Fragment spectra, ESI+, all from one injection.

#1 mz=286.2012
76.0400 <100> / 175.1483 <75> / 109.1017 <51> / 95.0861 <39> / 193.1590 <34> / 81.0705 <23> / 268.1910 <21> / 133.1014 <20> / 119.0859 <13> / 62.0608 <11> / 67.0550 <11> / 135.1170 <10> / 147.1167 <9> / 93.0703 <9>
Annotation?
Peaks explained: 193.1590 C13H21O+, 175.1483 C13H19+, 109.1017 C8H13+, 95.0861 C7H11+, 81.0705 C6H9+, 76.0400 C2H6NO2+. The ion is C15H28NO4+. Class: Carboxylic acids and derivatives. Elutes at 9.9 min.

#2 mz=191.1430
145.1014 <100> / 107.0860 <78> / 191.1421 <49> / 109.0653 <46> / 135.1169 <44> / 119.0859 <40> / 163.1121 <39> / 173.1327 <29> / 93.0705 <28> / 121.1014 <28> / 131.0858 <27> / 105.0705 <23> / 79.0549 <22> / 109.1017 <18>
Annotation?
The ion is C13H19O+. Elutes at 9.9 min.

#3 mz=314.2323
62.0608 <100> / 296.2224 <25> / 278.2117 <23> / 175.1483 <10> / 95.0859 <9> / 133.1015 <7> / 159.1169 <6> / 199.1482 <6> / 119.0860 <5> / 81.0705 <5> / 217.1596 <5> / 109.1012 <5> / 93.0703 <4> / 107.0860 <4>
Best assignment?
The ion is C17H32NO4+. Elutes at 10.0 min.

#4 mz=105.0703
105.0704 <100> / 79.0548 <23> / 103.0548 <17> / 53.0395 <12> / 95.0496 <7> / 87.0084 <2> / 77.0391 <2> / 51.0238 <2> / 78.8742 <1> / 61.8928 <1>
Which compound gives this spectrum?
The ion is C8H9+. Elutes at 10.0 min.

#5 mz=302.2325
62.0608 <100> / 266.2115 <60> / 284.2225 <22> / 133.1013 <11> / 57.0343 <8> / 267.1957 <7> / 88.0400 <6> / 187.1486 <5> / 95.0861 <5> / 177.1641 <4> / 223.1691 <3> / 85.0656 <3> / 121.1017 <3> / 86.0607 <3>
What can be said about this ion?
Likely formula C16H31NO4 ([M+H]+, ion C16H32NO4+). Elutes at 10.0 min.

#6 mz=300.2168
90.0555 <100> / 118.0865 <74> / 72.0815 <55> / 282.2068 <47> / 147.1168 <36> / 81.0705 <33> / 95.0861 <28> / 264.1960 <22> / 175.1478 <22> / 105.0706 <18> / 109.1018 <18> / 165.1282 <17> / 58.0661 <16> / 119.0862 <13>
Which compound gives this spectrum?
Likely formula C16H29NO4 ([M+H]+, ion C16H30NO4+). Elutes at 10.1 min.

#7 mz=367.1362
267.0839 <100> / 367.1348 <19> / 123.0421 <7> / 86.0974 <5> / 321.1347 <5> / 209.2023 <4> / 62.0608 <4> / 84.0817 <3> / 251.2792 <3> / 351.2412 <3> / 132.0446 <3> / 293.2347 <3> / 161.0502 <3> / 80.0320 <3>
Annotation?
Unassigned. Elutes at 10.1 min.

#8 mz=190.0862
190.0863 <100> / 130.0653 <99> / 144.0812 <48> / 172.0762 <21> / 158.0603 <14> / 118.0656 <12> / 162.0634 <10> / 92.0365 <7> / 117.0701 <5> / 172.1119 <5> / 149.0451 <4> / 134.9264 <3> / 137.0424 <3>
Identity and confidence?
The ion is C11H12NO2+. Possibly formed in the source. Elutes at 10.2 min.

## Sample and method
Sample origin: Caenorhabditis elegans
MS platform: Q Exactive HF
Genotype: glo-1 null mutant
Method: MS2 acquisition: top5
Material: spent medium (exo-metabolome)
Title: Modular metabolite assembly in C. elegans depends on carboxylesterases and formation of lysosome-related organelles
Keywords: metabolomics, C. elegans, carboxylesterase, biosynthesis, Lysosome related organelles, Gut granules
